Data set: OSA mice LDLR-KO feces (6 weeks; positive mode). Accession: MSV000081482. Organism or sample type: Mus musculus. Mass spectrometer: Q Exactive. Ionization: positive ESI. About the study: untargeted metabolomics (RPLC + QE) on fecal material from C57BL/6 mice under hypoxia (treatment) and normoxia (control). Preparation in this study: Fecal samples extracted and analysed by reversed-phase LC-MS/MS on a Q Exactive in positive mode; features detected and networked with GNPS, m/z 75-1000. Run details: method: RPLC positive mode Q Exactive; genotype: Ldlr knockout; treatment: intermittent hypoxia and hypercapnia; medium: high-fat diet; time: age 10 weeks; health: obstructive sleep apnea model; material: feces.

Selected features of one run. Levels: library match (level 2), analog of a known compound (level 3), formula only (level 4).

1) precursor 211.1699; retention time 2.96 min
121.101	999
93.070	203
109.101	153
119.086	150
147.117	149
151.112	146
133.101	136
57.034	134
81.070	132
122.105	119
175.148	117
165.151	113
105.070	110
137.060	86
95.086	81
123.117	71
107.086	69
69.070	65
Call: Ion C13H23O2+, likely [M+H]+ of C13H22O2; structure open. Confidence 0.74.
Assigned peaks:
  175.148 C13H19+ (loss of 2 H2O)
  151.112 C10H15O+ (loss of C3H8O)
  147.117 C11H15+ (loss of C2H8O2)
  133.101 C10H13+ (loss of C3H10O2)
  123.117 C9H15+ (loss of C4H8O2)
  109.101 C8H13+ (loss of C5H10O2)
  107.086 C8H11+ (loss of C5H12O2)
  105.070 C8H9+ (loss of C5H14O2)
  95.086 C7H11+ (loss of C6H12O2)
  93.070 C7H9+ (loss of C6H14O2)
  81.070 C6H9+ (loss of C7H14O2)
  69.070 C5H9+ (loss of C8H14O2)
  57.034 C3H5O+ (loss of C10H18O)

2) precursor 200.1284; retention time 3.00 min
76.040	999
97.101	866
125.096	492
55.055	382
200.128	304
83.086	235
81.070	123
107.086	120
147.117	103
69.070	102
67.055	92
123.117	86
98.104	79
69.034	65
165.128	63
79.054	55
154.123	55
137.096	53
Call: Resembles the [M+H-H2O]+ spectrum of 3-hydroxynonanoyl glycine (CCCCCCC(O)CC(=O)NCC(=O)O, m/z 214.1438); the precursor differs by -CH2. Ion formula C10H18NO3+. The formula is firmer than the structure.
Assigned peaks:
  200.128 C10H18NO3+ (precursor)
  154.123 C9H16NO+ (loss of CH2O2)
  125.096 C8H13O+ (loss of C2H5NO2)
  123.117 C9H15+ (loss of CH3NO3)
  107.086 C8H11+ (loss of C2H7NO3)
  97.101 C7H13+ (loss of C3H5NO3)
  83.086 C6H11+ (loss of C4H7NO3)
  81.070 C6H9+ (loss of C4H9NO3)
  79.054 C6H7+ (loss of C4H11NO3)
  76.040 C2H6NO2+ (loss of C8H12O)
  69.070 C5H9+ (loss of C5H9NO3)
  69.034 C4H5O+ (loss of C6H13NO2)
  67.055 C5H7+ (loss of C5H11NO3)
  55.055 C4H7+ (loss of C6H11NO3)

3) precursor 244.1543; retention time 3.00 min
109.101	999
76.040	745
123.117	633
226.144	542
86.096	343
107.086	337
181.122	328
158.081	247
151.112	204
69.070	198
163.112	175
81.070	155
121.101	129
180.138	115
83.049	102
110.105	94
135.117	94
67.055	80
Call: Ion formula C12H22NO4+; adduct and structure open. Likely class: Carboxylic acids and derivatives. Confidence 0.99.
Assigned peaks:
  226.144 C12H20NO3+ (loss of H2O)
  181.122 C11H17O2+ (loss of CH5NO2)
  180.138 C11H18NO+ (loss of CH2O2 + H2O)
  163.112 C11H15O+ (loss of CH7NO3)
  158.081 C7H12NO3+ (loss of C5H10O)
  151.112 C10H15O+ (loss of C2H7NO3)
  135.117 C10H15+ (loss of C2H7NO4)
  123.117 C9H15+ (loss of C3H7NO4)
  109.101 C8H13+ (loss of C4H9NO4)
  107.086 C8H11+ (loss of C4H11NO4)
  86.096 C5H12N+ (loss of C7H10O4)
  83.049 C5H7O+ (loss of C7H15NO3)
  81.070 C6H9+ (loss of C6H13NO4)
  76.040 C2H6NO2+ (loss of C10H16O2)
  69.070 C5H9+ (loss of C7H13NO4)
  67.055 C5H7+ (loss of C7H15NO4)

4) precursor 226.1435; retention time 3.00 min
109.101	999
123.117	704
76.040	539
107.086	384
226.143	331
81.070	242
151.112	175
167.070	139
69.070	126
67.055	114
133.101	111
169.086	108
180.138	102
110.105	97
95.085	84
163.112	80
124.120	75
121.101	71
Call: Ion formula C12H20NO3+; adduct and structure open. Likely class: Carboxylic acids and derivatives. Confidence 1.00. May be an in-source fragment of 3.
Assigned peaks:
  226.143 C12H20NO3+ (precursor)
  180.138 C11H18NO+ (loss of CH2O2)
  169.086 C9H13O3+ (loss of C3H7N)
  167.070 C9H11O3+ (loss of C3H9N)
  163.112 C11H15O+ (loss of CH5NO2)
  151.112 C10H15O+ (loss of C2H5NO2)
  133.101 C10H13+ (loss of C2H7NO3)
  123.117 C9H15+ (loss of C3H5NO3)
  109.101 C8H13+ (loss of C4H7NO3)
  107.086 C8H11+ (loss of C4H9NO3)
  95.085 C7H11+ (loss of C5H9NO3)
  81.070 C6H9+ (loss of C6H11NO3)
  76.040 C2H6NO2+ (loss of C10H14O)
  69.070 C5H9+ (loss of C7H11NO3)
  67.055 C5H7+ (loss of C7H13NO3)

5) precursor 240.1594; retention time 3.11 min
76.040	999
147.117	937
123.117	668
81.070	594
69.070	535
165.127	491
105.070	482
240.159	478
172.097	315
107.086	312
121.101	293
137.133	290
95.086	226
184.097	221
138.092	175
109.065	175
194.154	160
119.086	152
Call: Level 3: related to the [M+H-H2O]+ ion of 3-hydroxydecanoyl glycine, CCCCCCCC(O)CC(=O)NCC(=O)O, with +C (+12.0000 Da). That gives C13H22NO3+. The link is tentative.
Assigned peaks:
  240.159 C13H22NO3+ (precursor)
  194.154 C12H20NO+ (loss of CH2O2)
  165.127 C11H17O+ (loss of C2H5NO2)
  147.117 C11H15+ (loss of C2H7NO3)
  137.133 C10H17+ (loss of C3H5NO3)
  123.117 C9H15+ (loss of C4H7NO3)
  119.086 C9H11+ (loss of C4H11NO3)
  109.065 C7H9O+ (loss of C6H13NO2)
  107.086 C8H11+ (loss of C5H11NO3)
  105.070 C8H9+ (loss of C5H13NO3)
  95.086 C7H11+ (loss of C6H11NO3)
  81.070 C6H9+ (loss of C7H13NO3)
  76.040 C2H6NO2+ (loss of C11H16O)
  69.070 C5H9+ (loss of C8H13NO3)

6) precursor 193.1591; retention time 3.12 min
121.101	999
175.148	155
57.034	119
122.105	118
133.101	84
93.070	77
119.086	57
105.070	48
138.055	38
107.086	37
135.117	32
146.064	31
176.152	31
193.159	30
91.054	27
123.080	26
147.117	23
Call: Ion formula C13H21O+; adduct and structure open. Confidence 1.00.
Structure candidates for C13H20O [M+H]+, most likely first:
  1-(2,4-dimethylcyclohex-3-en-1-yl)pent-1-en-3-one, CCC(=O)C=CC1CCC(C)=CC1C (0.19)
  1-(2,6,6-trimethylcyclohexa-1,3-dien-1-yl)butan-2-one, CCC(=O)CC1=C(C)C=CCC1(C)C (0.06)
  something else (0.75)
Assigned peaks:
  193.159 C13H21O+ (precursor)
  175.148 C13H19+ (loss of H2O)
  133.101 C10H13+ (loss of C3H8O)
  119.086 C9H11+ (loss of C4H10O)
  105.070 C8H9+ (loss of C5H12O)
  93.070 C7H9+ (loss of C6H12O)
  57.034 C3H5O+ (loss of C10H16)

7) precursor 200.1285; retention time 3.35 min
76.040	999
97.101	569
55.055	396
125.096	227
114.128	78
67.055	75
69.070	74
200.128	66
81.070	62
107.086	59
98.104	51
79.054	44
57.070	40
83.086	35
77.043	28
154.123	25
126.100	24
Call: Level 3: related to the [M+H-H2O]+ ion of 3-hydroxynonanoyl glycine, CCCCCCC(O)CC(=O)NCC(=O)O, with -CH2 (-14.0157 Da). That gives C10H18NO3+. The scaffold is a hypothesis.
Assigned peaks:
  200.128 C10H18NO3+ (precursor)
  154.123 C9H16NO+ (loss of CH2O2)
  125.096 C8H13O+ (loss of C2H5NO2)
  107.086 C8H11+ (loss of C2H7NO3)
  97.101 C7H13+ (loss of C3H5NO3)
  83.086 C6H11+ (loss of C4H7NO3)
  81.070 C6H9+ (loss of C4H9NO3)
  79.054 C6H7+ (loss of C4H11NO3)
  76.040 C2H6NO2+ (loss of C8H12O)
  69.070 C5H9+ (loss of C5H9NO3)
  67.055 C5H7+ (loss of C5H11NO3)
  57.070 C4H9+ (loss of C6H9NO3)
  55.055 C4H7+ (loss of C6H11NO3)

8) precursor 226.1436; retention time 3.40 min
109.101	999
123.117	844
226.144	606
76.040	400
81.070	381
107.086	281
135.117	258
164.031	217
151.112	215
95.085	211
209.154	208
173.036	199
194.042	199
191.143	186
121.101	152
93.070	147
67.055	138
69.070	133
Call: Ion formula C12H20NO3+; adduct and structure open. Likely class: Carboxylic acids and derivatives. Confidence 0.99.
Assigned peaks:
  226.144 C12H20NO3+ (precursor)
  151.112 C10H15O+ (loss of C2H5NO2)
  135.117 C10H15+ (loss of C2H5NO3)
  123.117 C9H15+ (loss of C3H5NO3)
  109.101 C8H13+ (loss of C4H7NO3)
  107.086 C8H11+ (loss of C4H9NO3)
  95.085 C7H11+ (loss of C5H9NO3)
  93.070 C7H9+ (loss of C5H11NO3)
  81.070 C6H9+ (loss of C6H11NO3)
  76.040 C2H6NO2+ (loss of C10H14O)
  69.070 C5H9+ (loss of C7H11NO3)
  67.055 C5H7+ (loss of C7H13NO3)

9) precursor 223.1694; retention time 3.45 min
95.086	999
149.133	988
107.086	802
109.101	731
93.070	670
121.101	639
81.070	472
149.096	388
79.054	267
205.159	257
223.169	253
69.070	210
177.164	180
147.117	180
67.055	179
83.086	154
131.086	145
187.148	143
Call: Ion formula C14H23O2+; adduct and structure open. Confidence 1.00.
Assigned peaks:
  223.169 C14H23O2+ (precursor)
  205.159 C14H21O+ (loss of H2O)
  187.148 C14H19+ (loss of 2 H2O)
  177.164 C13H21+ (loss of CH2O2)
  149.133 C11H17+ (loss of C3H6O2)
  149.096 C10H13O+ (loss of C4H10O)
  147.117 C11H15+ (loss of C3H8O2)
  109.101 C8H13+ (loss of C6H10O2)
  107.086 C8H11+ (loss of C6H12O2)
  95.086 C7H11+ (loss of C7H12O2)
  93.070 C7H9+ (loss of C7H14O2)
  83.086 C6H11+ (loss of C8H12O2)
  81.070 C6H9+ (loss of C8H14O2)
  79.054 C6H7+ (loss of C8H16O2)
  69.070 C5H9+ (loss of C9H14O2)
  67.055 C5H7+ (loss of C9H16O2)

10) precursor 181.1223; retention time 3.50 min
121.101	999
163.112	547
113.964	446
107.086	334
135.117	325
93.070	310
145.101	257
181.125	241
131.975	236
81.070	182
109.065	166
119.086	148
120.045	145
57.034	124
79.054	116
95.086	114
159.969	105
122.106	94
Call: Ion formula C11H17O2+; adduct and structure open. Confidence 1.00.
Assigned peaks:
  163.112 C11H15O+ (loss of H2O)
  145.101 C11H13+ (loss of 2 H2O)
  135.117 C10H15+ (loss of CH2O2)
  119.086 C9H11+ (loss of C2H6O2)
  109.065 C7H9O+ (loss of C4H8O)
  107.086 C8H11+ (loss of C3H6O2)
  95.086 C7H11+ (loss of C4H6O2)
  93.070 C7H9+ (loss of C4H8O2)
  81.070 C6H9+ (loss of C5H8O2)
  79.054 C6H7+ (loss of C5H10O2)
  57.034 C3H5O+ (loss of C8H12O)

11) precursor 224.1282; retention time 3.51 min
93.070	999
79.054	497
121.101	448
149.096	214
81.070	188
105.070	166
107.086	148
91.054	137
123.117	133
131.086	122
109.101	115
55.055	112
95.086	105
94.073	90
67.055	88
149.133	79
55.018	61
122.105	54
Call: Ion formula C12H18NO3+; adduct and structure open. Likely class: Carboxylic acids and derivatives. Confidence 1.00.
Assigned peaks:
  149.133 C11H17+ (loss of CHNO3)
  149.096 C10H13O+ (loss of C2H5NO2)
  131.086 C10H11+ (loss of C2H7NO3)
  123.117 C9H15+ (loss of C3H3NO3)
  109.101 C8H13+ (loss of C4H5NO3)
  107.086 C8H11+ (loss of C4H7NO3)
  105.070 C8H9+ (loss of C4H9NO3)
  95.086 C7H11+ (loss of C5H7NO3)
  93.070 C7H9+ (loss of C5H9NO3)
  91.054 C7H7+ (loss of C5H11NO3)
  81.070 C6H9+ (loss of C6H9NO3)
  79.054 C6H7+ (loss of C6H11NO3)
  67.055 C5H7+ (loss of C7H11NO3)
  55.055 C4H7+ (loss of C8H11NO3)
  55.018 C3H3O+ (loss of C9H15NO2)

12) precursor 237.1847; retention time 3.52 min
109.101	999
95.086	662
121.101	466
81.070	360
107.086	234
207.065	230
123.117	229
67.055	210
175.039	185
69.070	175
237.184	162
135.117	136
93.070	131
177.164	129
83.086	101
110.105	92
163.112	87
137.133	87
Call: Ion formula C15H25O2+; adduct and structure open. Confidence 1.00.
Assigned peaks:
  237.184 C15H25O2+ (precursor)
  177.164 C13H21+ (loss of C2H4O2)
  163.112 C11H15O+ (loss of C4H10O)
  137.133 C10H17+ (loss of C5H8O2)
  135.117 C10H15+ (loss of C5H10O2)
  123.117 C9H15+ (loss of C6H10O2)
  109.101 C8H13+ (loss of C7H12O2)
  107.086 C8H11+ (loss of C7H14O2)
  95.086 C7H11+ (loss of C8H14O2)
  93.070 C7H9+ (loss of C8H16O2)
  83.086 C6H11+ (loss of C9H14O2)
  81.070 C6H9+ (loss of C9H16O2)
  69.070 C5H9+ (loss of C10H16O2)
  67.055 C5H7+ (loss of C10H18O2)

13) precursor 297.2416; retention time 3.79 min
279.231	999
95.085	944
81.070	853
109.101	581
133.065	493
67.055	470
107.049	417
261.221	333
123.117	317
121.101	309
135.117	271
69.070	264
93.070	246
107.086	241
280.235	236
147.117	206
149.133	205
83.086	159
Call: Ion formula C18H33O3+; adduct and structure open. Confidence 1.00.
Assigned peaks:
  279.231 C18H31O2+ (loss of H2O)
  261.221 C18H29O+ (loss of 2 H2O)
  149.133 C11H17+ (loss of C7H16O3)
  147.117 C11H15+ (loss of C7H18O3)
  135.117 C10H15+ (loss of C8H18O3)
  133.065 C9H9O+ (loss of C9H24O2)
  123.117 C9H15+ (loss of C9H18O3)
  109.101 C8H13+ (loss of C10H20O3)
  107.086 C8H11+ (loss of C10H22O3)
  107.049 C7H7O+ (loss of C11H26O2)
  95.085 C7H11+
  93.070 C7H9+
  83.086 C6H11+
  81.070 C6H9+
  69.070 C5H9+
  67.055 C5H7+

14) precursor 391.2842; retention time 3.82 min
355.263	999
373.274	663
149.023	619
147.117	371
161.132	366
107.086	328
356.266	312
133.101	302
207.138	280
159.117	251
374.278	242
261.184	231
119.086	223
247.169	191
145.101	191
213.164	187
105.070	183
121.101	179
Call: Ion formula C24H39O4+; adduct and structure open. Likely class: Steroids and steroid derivatives. Confidence 1.00.
Assigned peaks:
  373.274 C24H37O3+ (loss of H2O)
  355.263 C24H35O2+ (loss of 2 H2O)
  261.184 C17H25O2+ (loss of C7H14O2)
  247.169 C16H23O2+ (loss of C8H16O2)
  213.164 C16H21+ (loss of C8H18O4)
  207.138 C13H19O2+ (loss of C11H20O2)
  161.132 C12H17+
  159.117 C12H15+
  149.023 C8H5O3+
  147.117 C11H15+
  145.101 C11H13+
  133.101 C10H13+
  119.086 C9H11+
  107.086 C8H11+
  105.070 C8H9+

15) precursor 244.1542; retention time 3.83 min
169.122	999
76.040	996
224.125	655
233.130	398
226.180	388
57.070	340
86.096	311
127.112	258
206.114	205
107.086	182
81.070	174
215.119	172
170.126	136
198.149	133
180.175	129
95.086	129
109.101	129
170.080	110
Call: Ion formula C12H22NO4+; adduct and structure open. Likely class: Carboxylic acids and derivatives. Confidence 0.98.
Assigned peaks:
  198.149 C11H20NO2+ (loss of CH2O2)
  170.080 C8H12NO3+ (loss of C4H10O)
  169.122 C10H17O2+ (loss of C2H5NO2)
  127.112 C8H15O+ (loss of C4H7NO3)
  109.101 C8H13+ (loss of C4H9NO4)
  107.086 C8H11+ (loss of C4H11NO4)
  95.086 C7H11+ (loss of C5H11NO4)
  86.096 C5H12N+ (loss of C7H10O4)
  81.070 C6H9+ (loss of C6H13NO4)
  76.040 C2H6NO2+ (loss of C10H16O2)
  57.070 C4H9+ (loss of C8H13NO4)

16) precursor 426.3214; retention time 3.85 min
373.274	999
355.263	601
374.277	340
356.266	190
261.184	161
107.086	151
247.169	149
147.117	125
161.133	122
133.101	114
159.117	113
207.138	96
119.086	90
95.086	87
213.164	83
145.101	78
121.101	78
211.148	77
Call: [M+NH4]+ of C24H40O5: cholic acid, CC(CCC(=O)O)C1CCC2C3C(O)CC4CC(O)CCC4(C)C3CC(O)C12C, or an isomer much like it. Likely class: Steroids and steroid derivatives. Confidence 0.95.
Structure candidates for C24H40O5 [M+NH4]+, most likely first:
  cholic acid, CC(CCC(=O)O)C1CCC2C3C(O)CC4CC(O)CCC4(C)C3CC(O)C12C (0.44)
  Muricholic acid, CC(CCC(=O)O)C1CCC2C3C(O)C(O)C4CC(O)CCC4(C)C3CCC12C (0.10)
  CC(CCC(=O)O)C1C(O)CC2C3C(O)CC4CCCCC4(C)C3CC(O)C21C (0.07)
  CC(CCC(=O)O)C1CC(O)C2C3CCC4CC(O)CCC4(C)C3C(O)CC12C (0.05)
  1,3,12-Trihydroxycholan-24-oic acid, CC(CCC(=O)O)C1CCC2C3CCC4CC(O)CC(O)C4(C)C3CC(O)C12C (0.04)
  something else (0.30)
Assigned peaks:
  373.274 C24H37O3+ (loss of 2 H2O + NH3)
  355.263 C24H35O2+ (loss of H9NO3)
  213.164 C16H21+
  211.148 C16H19+
  207.138 C13H19O2+
  161.133 C12H17+
  159.117 C12H15+
  147.117 C11H15+
  145.101 C11H13+
  133.101 C10H13+
  119.086 C9H11+
  107.086 C8H11+
  95.086 C7H11+

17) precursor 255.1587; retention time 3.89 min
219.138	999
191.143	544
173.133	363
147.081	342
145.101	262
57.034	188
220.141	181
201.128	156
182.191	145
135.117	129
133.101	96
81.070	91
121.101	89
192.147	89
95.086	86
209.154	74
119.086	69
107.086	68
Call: Ion C14H23O4+, likely [M+H]+ of C14H22O4; structure open. Confidence 0.82.
Assigned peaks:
  219.138 C14H19O2+ (loss of 2 H2O)
  209.154 C13H21O2+ (loss of CH2O2)
  201.128 C14H17O+ (loss of 3 H2O)
  191.143 C13H19O+ (loss of CH2O2 + H2O)
  173.133 C13H17+ (loss of CH6O4)
  145.101 C11H13+ (loss of C3H10O4)
  135.117 C10H15+ (loss of C4H8O4)
  133.101 C10H13+ (loss of C4H10O4)
  119.086 C9H11+ (loss of C5H12O4)
  107.086 C8H11+ (loss of C6H12O4)
  95.086 C7H11+ (loss of C7H12O4)
  81.070 C6H9+ (loss of C8H14O4)
  57.034 C3H5O+ (loss of C11H18O3)

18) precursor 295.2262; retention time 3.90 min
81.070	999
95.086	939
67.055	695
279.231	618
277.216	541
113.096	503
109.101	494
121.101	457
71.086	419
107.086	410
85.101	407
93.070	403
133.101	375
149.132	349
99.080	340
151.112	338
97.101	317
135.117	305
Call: Ion formula C18H31O3+; adduct and structure open. Confidence 1.00.
Assigned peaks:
  277.216 C18H29O2+ (loss of H2O)
  151.112 C10H15O+ (loss of C8H16O2)
  149.132 C11H17+ (loss of C7H14O3)
  135.117 C10H15+ (loss of C8H16O3)
  133.101 C10H13+ (loss of C8H18O3)
  113.096 C7H13O+ (loss of C11H18O2)
  109.101 C8H13+ (loss of C10H18O3)
  107.086 C8H11+ (loss of C10H20O3)
  99.080 C6H11O+ (loss of C12H20O2)
  97.101 C7H13+ (loss of C11H18O3)
  95.086 C7H11+
  93.070 C7H9+
  85.101 C6H13+
  81.070 C6H9+
  71.086 C5H11+
  67.055 C5H7+

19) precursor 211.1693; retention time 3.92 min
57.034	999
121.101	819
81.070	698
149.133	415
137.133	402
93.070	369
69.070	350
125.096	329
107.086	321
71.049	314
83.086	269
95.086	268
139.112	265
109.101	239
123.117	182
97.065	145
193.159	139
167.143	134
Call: Ion C13H23O2+, likely [M+H]+ of C13H22O2; structure open. Confidence 0.84.
Assigned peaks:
  193.159 C13H21O+ (loss of H2O)
  167.143 C11H19O+ (loss of C2H4O)
  149.133 C11H17+ (loss of C2H6O2)
  139.112 C9H15O+ (loss of C4H8O)
  137.133 C10H17+ (loss of C3H6O2)
  125.096 C8H13O+ (loss of C5H10O)
  123.117 C9H15+ (loss of C4H8O2)
  109.101 C8H13+ (loss of C5H10O2)
  107.086 C8H11+ (loss of C5H12O2)
  97.065 C6H9O+ (loss of C7H14O)
  95.086 C7H11+ (loss of C6H12O2)
  93.070 C7H9+ (loss of C6H14O2)
  83.086 C6H11+ (loss of C7H12O2)
  81.070 C6H9+ (loss of C7H14O2)
  71.049 C4H7O+ (loss of C9H16O)
  69.070 C5H9+ (loss of C8H14O2)
  57.034 C3H5O+ (loss of C10H18O)

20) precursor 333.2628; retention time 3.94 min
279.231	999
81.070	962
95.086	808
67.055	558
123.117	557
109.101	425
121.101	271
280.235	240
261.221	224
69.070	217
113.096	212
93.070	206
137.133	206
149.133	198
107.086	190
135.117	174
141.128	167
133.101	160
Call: Ion C18H37O5+, likely [M+H]+ of C18H36O5; structure open. Likely class: Fatty Acyls. Confidence 0.98.
Structure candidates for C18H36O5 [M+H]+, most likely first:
  CCCCCC(O)C(O)CC(O)CCCCCCCCC(=O)O (in silico) (0.05)
  9,10,13-trihydroxystearic acid, CCCCCC(O)CCC(O)C(O)CCCCCCCC(=O)O (0.04)
  9,12,13-trihydroxyoctadecanoic acid, CCCCCC(O)C(O)CCC(O)CCCCCCCC(=O)O (in silico) (0.03)
  something else (0.88)
Assigned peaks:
  279.231 C18H31O2+ (loss of 3 H2O)
  261.221 C18H29O+ (loss of H8O4)
  149.133 C11H17+ (loss of C7H20O5)
  141.128 C9H17O+ (loss of C9H20O4)
  137.133 C10H17+ (loss of C8H20O5)
  135.117 C10H15+ (loss of C8H22O5)
  133.101 C10H13+
  123.117 C9H15+
  113.096 C7H13O+
  109.101 C8H13+
  107.086 C8H11+
  95.086 C7H11+
  93.070 C7H9+
  81.070 C6H9+
  69.070 C5H9+
  67.055 C5H7+

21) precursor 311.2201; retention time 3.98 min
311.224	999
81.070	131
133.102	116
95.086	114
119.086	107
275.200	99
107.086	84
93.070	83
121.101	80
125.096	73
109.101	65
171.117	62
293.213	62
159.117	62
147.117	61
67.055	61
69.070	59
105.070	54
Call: Ion formula C18H31O4+; adduct and structure open. Likely class: Fatty Acyls. Confidence 1.00.
Assigned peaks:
  311.224 C18H31O4+ (precursor)
  293.213 C18H29O3+ (loss of H2O)
  275.200 C18H27O2+ (loss of 2 H2O)
  171.117 C13H15+ (loss of C5H16O4)
  159.117 C12H15+ (loss of C6H16O4)
  147.117 C11H15+ (loss of C7H16O4)
  133.102 C10H13+ (loss of C8H18O4)
  125.096 C8H13O+ (loss of C10H18O3)
  119.086 C9H11+ (loss of C9H20O4)
  109.101 C8H13+
  107.086 C8H11+
  105.070 C8H9+
  95.086 C7H11+
  93.070 C7H9+
  81.070 C6H9+
  69.070 C5H9+
  67.055 C5H7+

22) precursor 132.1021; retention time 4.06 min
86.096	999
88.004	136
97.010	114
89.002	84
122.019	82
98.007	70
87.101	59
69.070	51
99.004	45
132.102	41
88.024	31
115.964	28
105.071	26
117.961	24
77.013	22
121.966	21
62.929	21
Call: Ion C6H14NO2+, likely [M+H]+ of C6H13NO2; structure open. Likely class: Carboxylic acids and derivatives. Confidence 0.98.
Structure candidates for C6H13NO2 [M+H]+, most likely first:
  Leucine, CC(C)CC(N)C(=O)O (0.07)
  Isoleucine, CCC(C)C(N)C(=O)O (0.06)
  Norleucine, CCCCC(N)C(=O)O (0.04)
  something else (0.83)
Assigned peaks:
  132.102 C6H14NO2+ (precursor)
  86.096 C5H12N+ (loss of CH2O2)
  69.070 C5H9+ (loss of CH5NO2)

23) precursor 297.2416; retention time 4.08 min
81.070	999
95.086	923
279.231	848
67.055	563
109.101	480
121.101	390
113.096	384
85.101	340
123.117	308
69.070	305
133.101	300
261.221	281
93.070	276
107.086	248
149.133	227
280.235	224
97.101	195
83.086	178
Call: Ion formula C18H33O3+; adduct and structure open. Confidence 1.00.
Assigned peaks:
  279.231 C18H31O2+ (loss of H2O)
  261.221 C18H29O+ (loss of 2 H2O)
  149.133 C11H17+ (loss of C7H16O3)
  133.101 C10H13+ (loss of C8H20O3)
  123.117 C9H15+ (loss of C9H18O3)
  113.096 C7H13O+ (loss of C11H20O2)
  109.101 C8H13+ (loss of C10H20O3)
  107.086 C8H11+ (loss of C10H22O3)
  97.101 C7H13+
  95.086 C7H11+
  93.070 C7H9+
  85.101 C6H13+
  83.086 C6H11+
  81.070 C6H9+
  69.070 C5H9+
  67.055 C5H7+

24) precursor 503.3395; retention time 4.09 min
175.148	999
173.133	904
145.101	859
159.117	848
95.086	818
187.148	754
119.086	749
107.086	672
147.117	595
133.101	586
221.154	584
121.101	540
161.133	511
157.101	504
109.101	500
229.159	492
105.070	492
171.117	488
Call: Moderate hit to ilexgeninA, CC1CCC2(C(=O)O)CCC3(C)C(=CCC4C5(C)CCC(O)C(C)(C(=O)O)C5CCC43C)C2C1(C)O; C30H46O6 as [M+H]+. The formula is firmer than the structure. (Prenol lipids).
Assigned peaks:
  221.154 C14H21O2+
  187.148 C14H19+
  175.148 C13H19+
  173.133 C13H17+
  171.117 C13H15+
  161.133 C12H17+
  159.117 C12H15+
  157.101 C12H13+
  147.117 C11H15+
  145.101 C11H13+
  133.101 C10H13+
  119.086 C9H11+
  109.101 C8H13+
  107.086 C8H11+
  105.070 C8H9+
  95.086 C7H11+

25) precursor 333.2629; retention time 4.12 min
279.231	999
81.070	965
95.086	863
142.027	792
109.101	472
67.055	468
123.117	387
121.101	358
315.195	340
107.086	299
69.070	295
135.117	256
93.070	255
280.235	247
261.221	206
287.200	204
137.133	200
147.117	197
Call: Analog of 13,14-dihydro Prostaglandin F1-alpha (CCCCCC(O)CCC1C(O)CC(O)C1CCCCCCC(=O)O); mass difference -26.0157, -C2H2. Formula C18H36O5, [M+H]+. Treat the relationship as a lead only.
Assigned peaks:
  279.231 C18H31O2+ (loss of 3 H2O)
  261.221 C18H29O+ (loss of H8O4)
  147.117 C11H15+ (loss of C7H22O5)
  137.133 C10H17+ (loss of C8H20O5)
  135.117 C10H15+ (loss of C8H22O5)
  123.117 C9H15+
  109.101 C8H13+
  107.086 C8H11+
  95.086 C7H11+
  93.070 C7H9+
  81.070 C6H9+
  69.070 C5H9+
  67.055 C5H7+

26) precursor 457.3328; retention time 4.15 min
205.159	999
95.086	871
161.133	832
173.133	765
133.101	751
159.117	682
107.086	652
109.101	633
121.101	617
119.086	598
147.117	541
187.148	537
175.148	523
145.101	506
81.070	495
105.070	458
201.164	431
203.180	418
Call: Level 3: related to the [M+H]+ ion of 3-Hydroxy-11-ursen-28,13-olide, CC1CCC23CCC4(C)C5(C)CCC6C(C)(C)C(O)CCC6(C)C5C=CC4(OC2=O)C3C1C, with +O -CH2 (+1.9793 Da). Formula C29H44O4, [M+H]+. The formula is firmer than the structure.
Assigned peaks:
  205.159 C14H21O+
  203.180 C15H23+
  201.164 C15H21+
  187.148 C14H19+
  175.148 C13H19+
  173.133 C13H17+
  161.133 C12H17+
  159.117 C12H15+
  147.117 C11H15+
  145.101 C11H13+
  133.101 C10H13+
  119.086 C9H11+
  109.101 C8H13+
  107.086 C8H11+
  105.070 C8H9+
  95.086 C7H11+
  81.070 C6H9+

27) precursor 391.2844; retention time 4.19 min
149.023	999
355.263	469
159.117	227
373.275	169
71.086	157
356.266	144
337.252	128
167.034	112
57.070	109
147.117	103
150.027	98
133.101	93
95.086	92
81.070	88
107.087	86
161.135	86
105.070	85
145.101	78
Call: Ion formula C24H39O4+; adduct and structure open. Likely class: Steroids and steroid derivatives. Confidence 1.00.
Assigned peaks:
  373.275 C24H37O3+ (loss of H2O)
  355.263 C24H35O2+ (loss of 2 H2O)
  337.252 C24H33O+ (loss of 3 H2O)
  167.034 C8H7O4+
  159.117 C12H15+
  149.023 C8H5O3+
  147.117 C11H15+
  145.101 C11H13+
  133.101 C10H13+
  107.087 C8H11+
  105.070 C8H9+
  95.086 C7H11+
  81.070 C6H9+
  71.086 C5H11+
  57.070 C4H9+

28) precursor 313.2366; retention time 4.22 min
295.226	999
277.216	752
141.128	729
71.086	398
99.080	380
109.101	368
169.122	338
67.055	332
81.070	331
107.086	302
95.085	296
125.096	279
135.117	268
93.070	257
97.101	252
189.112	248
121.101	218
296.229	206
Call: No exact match. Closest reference: FA 18:2;O ([M+H]+ 297.2424), shifted by +15.9949 (+O). Likely C18H32O4, observed as [M+H]+. The link is tentative.
Assigned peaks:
  295.226 C18H31O3+ (loss of H2O)
  277.216 C18H29O2+ (loss of 2 H2O)
  189.112 C9H17O4+ (loss of C9H16)
  169.122 C10H17O2+ (loss of C8H16O2)
  135.117 C10H15+ (loss of C8H18O4)
  125.096 C8H13O+ (loss of C10H20O3)
  109.101 C8H13+
  107.086 C8H11+
  99.080 C6H11O+
  97.101 C7H13+
  95.085 C7H11+
  93.070 C7H9+
  81.070 C6H9+
  71.086 C5H11+
  67.055 C5H7+

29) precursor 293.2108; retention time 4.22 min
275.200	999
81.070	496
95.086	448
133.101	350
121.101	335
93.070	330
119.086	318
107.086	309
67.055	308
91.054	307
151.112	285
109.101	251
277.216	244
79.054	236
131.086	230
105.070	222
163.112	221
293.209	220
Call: Ion formula C18H29O3+; adduct and structure open. Likely class: Fatty Acyls. Confidence 1.00.
Assigned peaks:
  293.209 C18H29O3+ (precursor)
  275.200 C18H27O2+ (loss of H2O)
  163.112 C11H15O+ (loss of C7H14O2)
  151.112 C10H15O+ (loss of C8H14O2)
  133.101 C10H13+ (loss of C8H16O3)
  131.086 C10H11+ (loss of C8H18O3)
  119.086 C9H11+ (loss of C9H18O3)
  109.101 C8H13+ (loss of C10H16O3)
  107.086 C8H11+ (loss of C10H18O3)
  105.070 C8H9+ (loss of C10H20O3)
  95.086 C7H11+ (loss of C11H18O3)
  93.070 C7H9+
  91.054 C7H7+
  81.070 C6H9+
  79.054 C6H7+
  67.055 C5H7+
